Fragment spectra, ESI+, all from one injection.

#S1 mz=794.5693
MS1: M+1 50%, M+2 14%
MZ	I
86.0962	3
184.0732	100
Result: Likely formula C45H80NO8P ([M+H]+, ion C45H81NO8P+). (p = 1.00). RT = 555 s Collision energy 30.
Peak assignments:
184.0732 C5H15NO4P+

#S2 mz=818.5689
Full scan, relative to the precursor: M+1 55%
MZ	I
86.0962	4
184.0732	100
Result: Likely formula C47H80NO8P ([M+H]+, ion C47H81NO8P+). Class: Glycerophospholipids. (p = 0.94). RT = 538 s Collision energy 30.
Peak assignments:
184.0732 C5H15NO4P+

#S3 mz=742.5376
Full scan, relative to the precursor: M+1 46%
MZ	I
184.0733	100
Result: Likely formula C41H76NO8P ([M+H]+, ion C41H77NO8P+). Class: Glycerophospholipids. (p = 0.98). RT = 517 s Collision energy 30.
Peak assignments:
184.0733 C5H15NO4P+

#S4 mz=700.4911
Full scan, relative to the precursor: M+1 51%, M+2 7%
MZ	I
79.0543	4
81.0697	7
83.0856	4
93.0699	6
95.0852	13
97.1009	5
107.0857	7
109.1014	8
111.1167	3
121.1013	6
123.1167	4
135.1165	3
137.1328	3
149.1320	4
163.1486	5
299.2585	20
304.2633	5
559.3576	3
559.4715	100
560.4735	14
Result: Fragments are those of a phosphatidylethanolamine. Mass fits PE 33:3, C38H70NO8P, as [M+H]+. Sum composition; the individual chains are not resolved. RT = 550 s Collision energy 30.
Peak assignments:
559.4715 C36H63O4+
304.2633 C20H34NO+
163.1486 C12H19+
149.1320 C11H17+
123.1167 C9H15+
121.1013 C9H13+
109.1014 C8H13+
107.0857 C8H11+
97.1009 C7H13+
95.0852 C7H11+
93.0699 C7H9+
83.0856 C6H11+
81.0697 C6H9+

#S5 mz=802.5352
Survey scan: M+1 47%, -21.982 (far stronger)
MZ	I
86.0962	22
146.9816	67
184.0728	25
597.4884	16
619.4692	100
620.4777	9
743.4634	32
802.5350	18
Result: Likely formula C44H78NO8P ([M+Na]+, ion C44H78NNaO8P+). (p = 0.96). RT = 523 s Collision energy 30.
Peak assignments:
802.5350 C44H78NNaO8P+ precursor
146.9816 C2H5NaO4P+
86.0962 C5H12N+

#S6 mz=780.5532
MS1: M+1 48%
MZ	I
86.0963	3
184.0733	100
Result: Likely formula C44H78NO8P ([M+H]+, ion C44H79NO8P+). Class: Glycerophospholipids. (p = 1.00). RT = 524 s Collision energy 30.
Peak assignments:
184.0733 C5H15NO4P+

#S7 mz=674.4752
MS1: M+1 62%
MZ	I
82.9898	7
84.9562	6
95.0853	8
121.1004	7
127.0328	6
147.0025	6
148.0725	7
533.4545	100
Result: Fragments are those of a phosphatidylethanolamine. Mass fits PE 31:2, C36H68NO8P, as [M+H]+. Sum composition; the individual chains are not resolved. RT = 515 s Collision energy 30.
Peak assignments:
533.4545 C34H61O4+
121.1004 C9H13+
95.0853 C7H11+
82.9898 H4O3P+

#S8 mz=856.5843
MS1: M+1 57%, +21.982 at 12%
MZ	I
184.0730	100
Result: phosphatidylcholine; PC 42:9; C50H82NO8P; [M+H]+. RT = 542 s Collision energy 30.
Peak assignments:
184.0730 C5H15NO4P+

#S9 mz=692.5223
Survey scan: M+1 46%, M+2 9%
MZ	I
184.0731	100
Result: Likely formula C37H74NO8P ([M+H]+, ion C37H75NO8P+). (p = 0.99). RT = 542 s Collision energy 30.
Peak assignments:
184.0731 C5H15NO4P+

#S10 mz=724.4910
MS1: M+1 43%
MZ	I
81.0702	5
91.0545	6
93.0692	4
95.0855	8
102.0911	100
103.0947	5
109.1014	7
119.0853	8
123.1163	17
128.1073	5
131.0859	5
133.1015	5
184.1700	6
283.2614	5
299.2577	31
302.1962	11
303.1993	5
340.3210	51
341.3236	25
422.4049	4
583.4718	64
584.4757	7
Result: Lipid: PE 35:5 (C40H70NO8P, [M+H]+). Only the total of carbons and double bonds is known. RT = 514 s Collision energy 30.
Peak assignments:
583.4718 C38H63O4+
340.3210 C21H42NO2+
302.1962 C15H28NO5+
299.2577 C18H35O3+
184.1700 C11H22NO+
133.1015 C10H13+
131.0859 C10H11+
128.1073 C7H14NO+
123.1163 C9H15+
119.0853 C9H11+
109.1014 C8H13+
102.0911 C5H12NO+
95.0855 C7H11+
91.0545 C7H7+
81.0702 C6H9+

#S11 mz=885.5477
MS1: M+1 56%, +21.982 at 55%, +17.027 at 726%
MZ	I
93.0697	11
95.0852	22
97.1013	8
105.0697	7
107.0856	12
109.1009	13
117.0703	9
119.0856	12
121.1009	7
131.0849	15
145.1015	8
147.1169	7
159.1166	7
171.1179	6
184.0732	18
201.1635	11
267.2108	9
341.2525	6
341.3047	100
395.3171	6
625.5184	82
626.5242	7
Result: Likely formula C47H81O13P ([M+H]+, ion C47H82O13P+). (p = 0.96). RT = 553 s Collision energy 30.
Peak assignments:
625.5184 C41H69O4+
341.3047 C21H41O3+
267.2108 C20H27+
201.1635 C15H21+
184.0732 C9H12O4+•
159.1166 C12H15+
147.1169 C11H15+
145.1015 C11H13+
131.0849 C10H11+
121.1009 C9H13+
119.0856 C9H11+
117.0703 C9H9+
109.1009 C8H13+
107.0856 C8H11+
105.0697 C8H9+
97.1013 C7H13+
95.0852 C7H11+
93.0697 C7H9+

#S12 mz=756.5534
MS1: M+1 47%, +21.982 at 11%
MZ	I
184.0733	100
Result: Likely formula C42H78NO8P ([M+H]+, ion C42H79NO8P+). Class: Glycerophospholipids. (p = 0.98). RT = 553 s Collision energy 30.
Peak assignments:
184.0733 C5H15NO4P+

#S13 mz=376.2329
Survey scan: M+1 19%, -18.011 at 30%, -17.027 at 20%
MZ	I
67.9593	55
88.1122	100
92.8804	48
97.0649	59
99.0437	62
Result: The ion is C18H34NO7+. (p = 0.90). RT = 553 s Collision energy 30.
Peak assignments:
99.0437 C5H7O2+
97.0649 C6H9O+
88.1122 C5H14N+

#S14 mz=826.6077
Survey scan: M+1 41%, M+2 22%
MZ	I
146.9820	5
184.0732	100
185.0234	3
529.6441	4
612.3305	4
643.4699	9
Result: Unknown. RT = 520 s Collision energy 30.

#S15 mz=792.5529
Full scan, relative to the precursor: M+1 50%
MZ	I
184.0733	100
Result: Best ion formula, uncertain: C45H79NO8P+. RT = 533 s Collision energy 30.
Peak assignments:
184.0733 C5H15NO4P+

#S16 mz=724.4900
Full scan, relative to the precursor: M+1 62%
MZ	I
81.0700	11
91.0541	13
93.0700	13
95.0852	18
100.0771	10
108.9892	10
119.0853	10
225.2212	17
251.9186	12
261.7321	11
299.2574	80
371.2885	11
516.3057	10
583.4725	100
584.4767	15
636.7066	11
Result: PE 35:5, C40H70NO8P, [M+H]+; phosphatidylethanolamine by its class-specific fragments. RT = 535 s Collision energy 30.
Peak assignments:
583.4725 C38H63O4+
299.2574 C18H35O3+
225.2212 C15H29O+
119.0853 C9H11+
95.0852 C7H11+
93.0700 C7H9+
91.0541 C7H7+
81.0700 C6H9+

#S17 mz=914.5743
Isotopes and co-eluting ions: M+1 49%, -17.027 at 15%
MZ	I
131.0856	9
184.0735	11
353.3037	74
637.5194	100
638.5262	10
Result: Level 3: PI 39:6 | C48H81O13P | [M+NH4]+. RT = 516 s Collision energy 30.
Peak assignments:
638.5262 C38H73NO4P+
637.5194 C42H69O4+
353.3037 C22H41O3+
131.0856 C10H11+

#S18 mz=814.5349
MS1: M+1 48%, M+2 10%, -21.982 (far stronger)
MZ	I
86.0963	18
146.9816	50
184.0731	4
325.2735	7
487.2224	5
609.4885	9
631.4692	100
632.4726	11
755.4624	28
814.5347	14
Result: Likely formula C45H78NO8P ([M+Na]+, ion C45H78NNaO8P+). (p = 0.99). RT = 530 s Collision energy 30.
Peak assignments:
814.5347 C45H78NNaO8P+ precursor
755.4624 C42H69NaO8P+ (C3H9N lost)
487.2224 C25H37NaO6P+
325.2735 C20H37O3+
146.9816 C2H5NaO4P+
86.0963 C5H12N+

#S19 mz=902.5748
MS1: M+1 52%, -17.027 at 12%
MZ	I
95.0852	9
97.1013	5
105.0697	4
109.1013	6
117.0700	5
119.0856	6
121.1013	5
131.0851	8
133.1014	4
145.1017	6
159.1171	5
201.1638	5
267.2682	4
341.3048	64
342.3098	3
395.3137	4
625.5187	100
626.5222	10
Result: Level 3: PI 38:5 | C47H81O13P | [M+NH4]+. RT = 553 s Collision energy 30.
Peak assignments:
625.5187 C41H69O4+
395.3137 C24H43O4+
341.3048 C21H41O3+
201.1638 C15H21+
159.1171 C12H15+
145.1017 C11H13+
131.0851 C10H11+
121.1013 C9H13+
119.0856 C9H11+
117.0700 C9H9+
109.1013 C8H13+
105.0697 C8H9+
97.1013 C7H13+
95.0852 C7H11+

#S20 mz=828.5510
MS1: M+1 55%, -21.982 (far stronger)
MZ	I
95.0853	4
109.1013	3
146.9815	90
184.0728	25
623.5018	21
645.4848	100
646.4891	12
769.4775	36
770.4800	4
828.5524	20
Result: Likely formula C46H80NO8P ([M+Na]+, ion C46H80NNaO8P+). (p = 0.96). RT = 529 s Collision energy 30.
Peak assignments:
828.5524 C46H80NNaO8P+ precursor
769.4775 C43H71NaO8P+ (C3H9N lost)
623.5018 C41H67O4+
146.9815 C2H5NaO4P+

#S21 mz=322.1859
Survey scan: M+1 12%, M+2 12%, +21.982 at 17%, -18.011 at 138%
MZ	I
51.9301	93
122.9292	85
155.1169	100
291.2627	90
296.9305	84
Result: No confident match or formula. RT = 520 s Collision energy 30.

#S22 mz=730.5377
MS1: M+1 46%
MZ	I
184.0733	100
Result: The ion is C40H77NO8P+. Class: Glycerophospholipids. (p = 1.00). RT = 539 s Collision energy 30.
Peak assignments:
184.0733 C5H15NO4P+

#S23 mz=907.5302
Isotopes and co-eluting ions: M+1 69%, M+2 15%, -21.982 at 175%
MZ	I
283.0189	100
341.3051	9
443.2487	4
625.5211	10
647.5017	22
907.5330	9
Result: Likely formula C47H81O13P ([M+Na]+, ion C47H81NaO13P+). (p = 0.96). RT = 554 s Collision energy 30.
Peak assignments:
907.5330 C47H81NaO13P+ precursor
647.5017 C43H67O4+
341.3051 C21H41O3+
283.0189 C6H13NaO9P+

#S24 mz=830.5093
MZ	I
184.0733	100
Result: Best ion formula, uncertain: C45H78KNO8P+. RT = 531 s Collision energy 30.

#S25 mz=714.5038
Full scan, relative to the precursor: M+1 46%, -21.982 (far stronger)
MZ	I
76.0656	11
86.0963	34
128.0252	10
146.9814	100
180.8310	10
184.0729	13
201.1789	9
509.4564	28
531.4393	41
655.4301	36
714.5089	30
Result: Likely formula C37H74NO8P ([M+Na]+, ion C37H74NNaO8P+). Class: Glycerophospholipids. (p = 0.96). RT = 539 s Collision energy 30.
Peak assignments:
714.5089 C37H74NNaO8P+ precursor
655.4301 C34H65NaO8P+ (C3H9N lost)
531.4393 C34H59O4+
509.4564 C32H61O4+
146.9814 C2H5NaO4P+
86.0963 C5H12N+

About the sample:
Organism: Caenorhabditis elegans
MS platform: Thermo Orbitrap ID-X Tribrid
Sample metadata: genotype: osm-8(dr170) ptr-23(dr180) double mutant; method: positive mode lipidomics, C18; medium: NGM plates with OP50, 51 mM NaCl; material: whole worms (day 1 adults); time: day 1 adult; chromatography: Reversed phase; Thermo Accucore Vanquish C18+ UHPLC (100 x 2.1mm, 1.5um)
Data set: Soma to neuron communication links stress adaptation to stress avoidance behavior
